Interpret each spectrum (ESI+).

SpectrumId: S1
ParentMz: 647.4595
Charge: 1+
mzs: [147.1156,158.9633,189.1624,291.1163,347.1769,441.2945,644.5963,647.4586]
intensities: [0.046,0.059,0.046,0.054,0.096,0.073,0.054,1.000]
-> C42H64O3P+; most likely C42H63O3P as [M+H]+. No structure assigned. Likely class: Benzene and substituted derivatives. (p = 0.93). RT 649 s.
Peak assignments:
647.4586 = C42H64O3P+ (precursor)
291.1163 = C23H15+
189.1624 = C14H21+
147.1156 = C11H15+
Structure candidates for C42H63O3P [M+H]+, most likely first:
30% Irgafos 168, CC(C)(C)c1ccc(OP(Oc2ccc(C(C)(C)C)cc2C(C)(C)C)Oc2ccc(C(C)(C)C)cc2C(C)(C)C)c(C(C)(C)C)c1
5% tris(3,5-ditert-butylphenyl) phosphite, CC(C)(C)c1cc(OP(Oc2cc(C(C)(C)C)cc(C(C)(C)C)c2)Oc2cc(C(C)(C)C)cc(C(C)(C)C)c2)cc(C(C)(C)C)c1
65% not listed

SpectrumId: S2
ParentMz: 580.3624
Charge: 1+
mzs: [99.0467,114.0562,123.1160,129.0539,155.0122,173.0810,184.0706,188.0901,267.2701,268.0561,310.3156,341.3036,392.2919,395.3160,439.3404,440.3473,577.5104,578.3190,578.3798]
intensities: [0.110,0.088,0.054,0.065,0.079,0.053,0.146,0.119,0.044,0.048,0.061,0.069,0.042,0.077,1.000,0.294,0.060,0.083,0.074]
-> The ion is C28H55NO9P+. Likely class: Glycerophospholipids. (p = 0.98). RT 442 s.
Peak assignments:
440.3473 = C22H51NO5P+
439.3404 = C26H47O5+
395.3160 = C24H43O4+
392.2919 = C20H43NO4P+
341.3036 = C21H41O3+
268.0561 = C8H15NO7P+
173.0810 = C8H13O4+
129.0539 = C6H9O3+
123.1160 = C9H15+

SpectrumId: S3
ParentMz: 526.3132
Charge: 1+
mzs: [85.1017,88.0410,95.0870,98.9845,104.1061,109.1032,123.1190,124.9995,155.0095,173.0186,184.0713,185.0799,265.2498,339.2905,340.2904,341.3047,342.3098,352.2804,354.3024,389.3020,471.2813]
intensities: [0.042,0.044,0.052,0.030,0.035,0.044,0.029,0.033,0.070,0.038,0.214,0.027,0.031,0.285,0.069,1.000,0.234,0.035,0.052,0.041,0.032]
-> The ion is C24H49NO9P+. (p = 1.00). RT 408 s.
Peak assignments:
341.3047 = C21H41O3+
339.2905 = C21H39O3+
155.0095 = C3H8O5P+
85.1017 = C6H13+

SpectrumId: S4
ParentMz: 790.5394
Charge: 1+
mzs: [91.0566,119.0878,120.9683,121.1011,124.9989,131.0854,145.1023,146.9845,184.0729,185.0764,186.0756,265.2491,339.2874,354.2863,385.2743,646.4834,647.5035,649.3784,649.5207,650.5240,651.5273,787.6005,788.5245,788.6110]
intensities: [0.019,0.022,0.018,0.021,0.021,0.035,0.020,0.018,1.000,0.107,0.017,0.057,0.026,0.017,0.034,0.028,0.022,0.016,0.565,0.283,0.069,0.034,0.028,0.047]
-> The ion is C45H77NO8P+. (p = 1.00). RT 630 s.
Peak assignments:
650.5240 = C39H73NO4P+
649.5207 = C43H69O4+

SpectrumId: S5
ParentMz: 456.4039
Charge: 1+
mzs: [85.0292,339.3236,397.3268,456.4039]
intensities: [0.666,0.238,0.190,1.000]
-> The ion is C27H54NO4+. (p = 0.98). RT 486 s.
Peak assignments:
456.4039 = C27H54NO4+ (precursor)
339.3236 = C22H43O2+
85.0292 = C4H5O2+

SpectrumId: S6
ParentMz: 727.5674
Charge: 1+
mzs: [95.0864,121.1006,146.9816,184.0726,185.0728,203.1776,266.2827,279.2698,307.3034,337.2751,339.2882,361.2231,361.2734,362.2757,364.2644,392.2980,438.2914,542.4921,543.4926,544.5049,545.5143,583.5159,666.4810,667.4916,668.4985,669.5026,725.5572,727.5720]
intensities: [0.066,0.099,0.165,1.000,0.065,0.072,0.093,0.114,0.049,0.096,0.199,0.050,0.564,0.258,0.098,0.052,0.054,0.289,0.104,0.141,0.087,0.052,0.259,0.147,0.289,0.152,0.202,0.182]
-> The ion is C39H81N2NaO6P+. (p = 0.92). RT 525 s.
Peak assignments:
727.5720 = C39H81N2NaO6P+ (precursor)
668.4985 = C36H72NNaO6P+ (loss of C3H9N)
279.2698 = C19H35O+
266.2827 = C18H36N+
146.9816 = C2H5NaO4P+
121.1006 = C9H13+
95.0864 = C7H11+

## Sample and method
Sample origin: Mus musculus
MS platform: impact
Preparation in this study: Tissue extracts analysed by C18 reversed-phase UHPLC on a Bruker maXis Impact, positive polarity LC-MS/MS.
Method: C18 RP-UHPLC positive maXis Impact
Treatment: Candida colonization
Material: uterus
Keywords: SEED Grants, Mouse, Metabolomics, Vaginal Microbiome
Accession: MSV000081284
